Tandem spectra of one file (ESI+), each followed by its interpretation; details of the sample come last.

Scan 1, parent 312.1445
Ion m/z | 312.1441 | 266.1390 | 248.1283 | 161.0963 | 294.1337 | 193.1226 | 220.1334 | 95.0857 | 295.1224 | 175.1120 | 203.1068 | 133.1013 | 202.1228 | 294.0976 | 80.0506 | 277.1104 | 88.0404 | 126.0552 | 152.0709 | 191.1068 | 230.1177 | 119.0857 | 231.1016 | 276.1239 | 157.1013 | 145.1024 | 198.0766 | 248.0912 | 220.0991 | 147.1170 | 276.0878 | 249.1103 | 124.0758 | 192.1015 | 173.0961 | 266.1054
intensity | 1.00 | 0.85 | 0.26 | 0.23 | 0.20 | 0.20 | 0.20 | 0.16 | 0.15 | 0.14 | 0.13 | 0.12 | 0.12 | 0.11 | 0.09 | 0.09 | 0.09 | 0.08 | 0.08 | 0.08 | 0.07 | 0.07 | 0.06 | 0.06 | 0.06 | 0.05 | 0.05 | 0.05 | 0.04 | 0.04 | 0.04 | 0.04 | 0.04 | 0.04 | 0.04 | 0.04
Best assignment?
Neutral formula C15H21NO6 ([M+H]+); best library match 3-Pyrrolidineacetic acid, 2-carboxy-4-[(1Z,3E,5R)-5-carboxy-1-methyl-1,3-hexadien-1-yl]-, (2S,3S,4S)-, SMILES CC(=CC=CC(C)C(=O)O)C1CNC(C(=O)O)C1CC(=O)O. Compound class: Organic acids and derivatives / Carboxylic acids and derivatives. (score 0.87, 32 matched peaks). It comes off at 3.3 min.

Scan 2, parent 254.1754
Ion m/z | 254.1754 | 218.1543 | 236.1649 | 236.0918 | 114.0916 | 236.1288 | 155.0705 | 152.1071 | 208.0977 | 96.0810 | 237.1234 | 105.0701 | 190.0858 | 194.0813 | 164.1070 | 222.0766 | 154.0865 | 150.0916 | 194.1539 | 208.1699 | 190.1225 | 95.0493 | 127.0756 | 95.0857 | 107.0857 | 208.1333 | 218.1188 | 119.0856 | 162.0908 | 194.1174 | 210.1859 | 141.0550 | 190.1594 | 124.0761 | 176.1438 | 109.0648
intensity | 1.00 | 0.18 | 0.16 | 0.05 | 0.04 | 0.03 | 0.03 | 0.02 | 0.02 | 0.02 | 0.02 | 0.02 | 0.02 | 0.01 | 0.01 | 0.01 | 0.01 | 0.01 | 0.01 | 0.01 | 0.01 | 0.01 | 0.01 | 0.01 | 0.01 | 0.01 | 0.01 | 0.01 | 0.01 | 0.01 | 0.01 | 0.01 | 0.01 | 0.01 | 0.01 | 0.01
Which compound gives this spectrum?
Peaks explained: 236.1649 C14H22NO2+, 218.1543 C14H20NO+. Likely formula C14H23NO3 ([M+H]+, ion C14H24NO3+). (p = 0.84). It comes off at 3.4 min.

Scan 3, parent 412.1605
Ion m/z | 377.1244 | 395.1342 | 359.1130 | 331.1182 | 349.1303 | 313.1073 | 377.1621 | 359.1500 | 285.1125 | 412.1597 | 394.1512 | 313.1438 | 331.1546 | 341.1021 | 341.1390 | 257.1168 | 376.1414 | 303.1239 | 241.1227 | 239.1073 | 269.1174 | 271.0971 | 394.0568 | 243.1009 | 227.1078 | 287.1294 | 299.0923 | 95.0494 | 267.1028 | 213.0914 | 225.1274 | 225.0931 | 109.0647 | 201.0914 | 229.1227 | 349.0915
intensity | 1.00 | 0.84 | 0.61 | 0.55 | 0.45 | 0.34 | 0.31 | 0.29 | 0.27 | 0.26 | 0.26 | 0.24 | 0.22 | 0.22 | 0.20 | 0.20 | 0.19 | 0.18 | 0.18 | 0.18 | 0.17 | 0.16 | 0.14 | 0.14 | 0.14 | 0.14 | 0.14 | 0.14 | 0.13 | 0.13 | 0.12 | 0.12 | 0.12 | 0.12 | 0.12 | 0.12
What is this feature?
Peaks explained: 395.1342 C19H23O9+, 377.1244 C19H21O8+, 359.1130 C19H19O7+, 331.1182 C18H19O6+. The ion is C19H26NO9+. (p = 0.99). It comes off at 3.4 min.

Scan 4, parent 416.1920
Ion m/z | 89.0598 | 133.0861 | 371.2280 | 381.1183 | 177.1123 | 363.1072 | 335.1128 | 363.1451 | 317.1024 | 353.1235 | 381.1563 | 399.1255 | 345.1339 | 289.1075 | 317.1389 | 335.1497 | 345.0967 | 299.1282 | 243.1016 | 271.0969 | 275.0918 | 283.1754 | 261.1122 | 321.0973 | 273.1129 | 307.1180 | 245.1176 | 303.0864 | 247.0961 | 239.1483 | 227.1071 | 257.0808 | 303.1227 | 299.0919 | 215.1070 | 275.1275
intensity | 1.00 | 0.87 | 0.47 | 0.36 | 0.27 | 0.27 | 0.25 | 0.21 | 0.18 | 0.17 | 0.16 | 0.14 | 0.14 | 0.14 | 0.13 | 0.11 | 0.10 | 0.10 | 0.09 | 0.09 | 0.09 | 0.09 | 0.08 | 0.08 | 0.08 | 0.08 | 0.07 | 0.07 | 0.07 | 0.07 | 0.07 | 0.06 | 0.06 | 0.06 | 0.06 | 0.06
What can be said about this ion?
Peaks explained: 335.1128 C17H19O7+, 177.1123 C8H17O4+, 133.0861 C6H13O3+, 89.0598 C4H9O2+. Likely formula C19H26O9 ([M+NH4]+, ion C19H30NO9+). (p = 0.94). It comes off at 3.5 min.

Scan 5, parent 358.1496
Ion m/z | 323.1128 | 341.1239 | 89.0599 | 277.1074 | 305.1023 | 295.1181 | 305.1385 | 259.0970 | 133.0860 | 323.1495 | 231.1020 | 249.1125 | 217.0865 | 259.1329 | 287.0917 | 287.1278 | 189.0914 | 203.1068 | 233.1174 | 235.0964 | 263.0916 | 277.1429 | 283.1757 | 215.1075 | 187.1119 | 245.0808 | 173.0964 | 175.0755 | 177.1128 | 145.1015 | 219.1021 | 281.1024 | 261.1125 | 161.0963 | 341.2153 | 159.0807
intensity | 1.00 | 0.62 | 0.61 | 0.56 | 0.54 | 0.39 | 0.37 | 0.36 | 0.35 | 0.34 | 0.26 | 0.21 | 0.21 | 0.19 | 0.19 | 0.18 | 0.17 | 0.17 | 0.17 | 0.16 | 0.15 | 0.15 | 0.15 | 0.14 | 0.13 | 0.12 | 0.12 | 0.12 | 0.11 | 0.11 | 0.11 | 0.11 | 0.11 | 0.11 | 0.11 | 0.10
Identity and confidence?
Peaks explained: 341.1239 C16H21O8+, 323.1128 C16H19O7+. Likely formula C16H20O8 ([M+NH4]+, ion C16H24NO8+). (p = 0.99). It comes off at 3.5 min.

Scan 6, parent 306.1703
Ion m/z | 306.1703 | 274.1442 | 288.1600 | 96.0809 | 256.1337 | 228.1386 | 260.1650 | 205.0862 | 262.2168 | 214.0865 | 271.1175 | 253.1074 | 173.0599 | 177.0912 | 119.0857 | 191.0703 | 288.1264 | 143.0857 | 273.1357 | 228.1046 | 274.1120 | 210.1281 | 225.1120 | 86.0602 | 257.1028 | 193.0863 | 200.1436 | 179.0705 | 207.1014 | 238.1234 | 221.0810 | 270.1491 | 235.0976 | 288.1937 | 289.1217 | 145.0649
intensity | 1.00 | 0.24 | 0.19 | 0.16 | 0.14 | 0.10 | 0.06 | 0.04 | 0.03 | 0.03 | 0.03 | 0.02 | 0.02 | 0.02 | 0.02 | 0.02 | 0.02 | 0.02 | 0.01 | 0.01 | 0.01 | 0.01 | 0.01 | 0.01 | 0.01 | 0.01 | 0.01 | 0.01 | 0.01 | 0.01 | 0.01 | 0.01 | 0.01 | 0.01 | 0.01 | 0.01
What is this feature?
Fragments: 288.1600 C17H22NO3+, 274.1442 C16H20NO3+. Likely formula C17H23NO4 ([M+H]+, ion C17H24NO4+). (p = 0.88). It comes off at 3.5 min.

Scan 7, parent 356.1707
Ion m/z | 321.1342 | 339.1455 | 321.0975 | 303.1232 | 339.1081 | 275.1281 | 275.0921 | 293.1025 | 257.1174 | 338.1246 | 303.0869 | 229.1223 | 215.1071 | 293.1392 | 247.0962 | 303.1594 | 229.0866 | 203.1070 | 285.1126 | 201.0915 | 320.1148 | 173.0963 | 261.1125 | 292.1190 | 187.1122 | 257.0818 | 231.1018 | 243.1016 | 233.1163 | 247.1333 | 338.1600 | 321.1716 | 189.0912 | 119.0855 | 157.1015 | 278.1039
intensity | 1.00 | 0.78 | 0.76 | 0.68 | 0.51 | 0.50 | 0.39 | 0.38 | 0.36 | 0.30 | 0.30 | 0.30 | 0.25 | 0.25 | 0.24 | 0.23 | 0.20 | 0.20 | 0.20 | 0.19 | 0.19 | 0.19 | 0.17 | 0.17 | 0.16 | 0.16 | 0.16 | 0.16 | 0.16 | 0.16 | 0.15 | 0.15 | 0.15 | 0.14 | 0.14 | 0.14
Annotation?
Main product ions: 321.1342 C17H21O6+, 303.1232 C17H19O5+. Likely formula C17H22O7 ([M+NH4]+, ion C17H26NO7+). (p = 0.99). It comes off at 3.6 min.

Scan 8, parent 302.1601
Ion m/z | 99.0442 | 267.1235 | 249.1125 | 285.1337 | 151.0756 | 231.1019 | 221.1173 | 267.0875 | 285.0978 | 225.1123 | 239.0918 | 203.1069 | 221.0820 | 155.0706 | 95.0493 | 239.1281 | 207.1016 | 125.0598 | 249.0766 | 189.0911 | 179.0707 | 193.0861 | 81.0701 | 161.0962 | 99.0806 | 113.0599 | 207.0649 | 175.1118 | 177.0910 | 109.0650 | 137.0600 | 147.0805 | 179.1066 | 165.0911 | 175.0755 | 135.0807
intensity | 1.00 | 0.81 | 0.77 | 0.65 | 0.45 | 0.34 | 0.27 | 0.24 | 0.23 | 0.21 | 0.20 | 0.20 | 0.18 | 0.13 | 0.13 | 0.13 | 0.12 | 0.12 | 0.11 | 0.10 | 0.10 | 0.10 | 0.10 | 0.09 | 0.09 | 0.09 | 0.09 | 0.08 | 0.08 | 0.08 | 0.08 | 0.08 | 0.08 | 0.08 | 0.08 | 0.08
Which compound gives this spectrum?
Likely formula C14H20O6 ([M+NH4]+, ion C14H24NO6+). (p = 1.00). It comes off at 3.6 min.

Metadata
Source given for the study: Ocean Environmental Samples
Mass spectrometer: Q Exactive
Study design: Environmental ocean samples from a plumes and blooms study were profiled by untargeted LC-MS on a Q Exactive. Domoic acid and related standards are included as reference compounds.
Method: Q Exactive LC-MS
Study: 220420 PlumesBlooms EnvMetabOrbi
